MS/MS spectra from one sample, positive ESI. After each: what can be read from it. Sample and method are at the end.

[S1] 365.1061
strong (>30%): 203.0531 [C6H12NaO6+] 365.1070 [precursor]
medium (5-30%): 185.0432 [C6H10NaO5+] 200.0460 201.0527 265.0759 191.0404 161.0305 183.0882 [C6H15O6+] 156.0382 192.0485 129.0550 [C6H9O3+] 155.0273 204.0530 147.0647 127.0395 [C6H7O3+] 162.0382 158.9986 223.0663 170.0344 111.0439 [C6H7O2+] 184.0596 143.0187 [C2H7O7+] 165.0773 [C6H13O5+] 85.0300 184.0307
weak (<5%): 209.0486 129.0333 171.0419 145.0507 [C6H9O4+] 173.0296 [C3H9O8+] 239.0442 267.0728 [C9H15O9+ (loss of C3H7NaO2)] 119.0198 223.0124 205.0664
Call: Ion formula C12H22NaO11+; adduct and structure open. Elutes at 0.4 min.

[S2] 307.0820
strong (>30%): 229.0503 [C13H9O4+ (loss of C2H6O3)] 177.0554 [C10H9O3+] 163.0400 [C9H7O3+] 205.0499 [C11H9O4+] 111.0084 [C5H3O3+] 247.0609 [C13H11O5+ (loss of C2H4O2)] 201.0553 [C12H9O3+]
medium (5-30%): 289.0705 144.0484 149.0598 [C9H9O2+] 206.0512 173.0602 [C11H9O2+] 126.0378 225.0547 179.0703 243.0646 230.0531 127.0421 203.0716 [C12H11O3+] 161.0611 [C10H9O2+] 135.0434 197.0594 183.0446 [C12H7O2+] 68.9989 271.0590 155.0583 178.0606 203.0359 [C11H7O4+] 98.9750 248.0661 202.0606 131.0016 158.9976 189.0068 110.9768 123.0448 [C7H7O2+]
Call: Likely formula C15H14O7 ([M+H]+, ion C15H15O7+). Elutes at 0.5 min.

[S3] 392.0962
strong (>30%): 230.0433 [C10H9NNaO4+] 392.0946 [precursor]
medium (5-30%): 203.0529 [C6H12NaO6+] 213.0445 [C12H7NO3+•] 231.0457 205.0651 [C15H9O+] 211.0574 255.0225 127.0389 [C6H7O3+]
Call: Likely formula C16H19NO9 ([M+Na]+, ion C16H19NNaO9+). Elutes at 0.6 min.
Ranked candidates for C16H19NO9 [M+Na]+: O=C(O)CC1(OC2OC(CO)C(O)C(O)C2O)C(=O)Nc2ccccc21 (0.16); something else (0.84)

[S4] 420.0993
strong (>30%): 163.0398 [C7H9F2S+]
medium (5-30%): 135.0465 250.0541 [C15H7FN2O+•] 273.0315 167.0217 149.0115 131.0040 162.0395 [C6H9FNOS+] 164.0421 221.0350 231.0190 239.0252 189.0086 213.0096 255.0195 203.0251
weak (<5%): 219.0194 411.0699 145.0268 [C7H4F3+] 234.9983 405.0649
Call: Ion C20H17F3N3O2S+; neutral C20H16F3N3O2S, RDBE 13; structure open. Elutes at 2.2 min.

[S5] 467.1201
strong (>30%): 305.0663 [C15H13O7+] 245.0449 [C13H9O5+]
medium (5-30%): 232.0370 [C12H8O5+•] 306.0703 235.0608 [C12H11O5+] 259.0606 [C14H11O5+] 246.0484 217.0505 [C12H9O4+]
weak (<5%): 287.0533 307.1044 269.0431 147.0456 233.0394
Call: Likely formula C21H22O12 ([M+H]+, ion C21H23O12+). Elutes at 2.7 min.

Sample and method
Source given for the study: food metagenome
Mass spectrometer: maXis
Sample: material: food and beverage; extract: ethanol; method: C18 RP-UHPLC, Bruker maXis Impact Q-TOF, positive mode LC-MS/MS
Project: Global Foodomics dataset 3500
MassIVE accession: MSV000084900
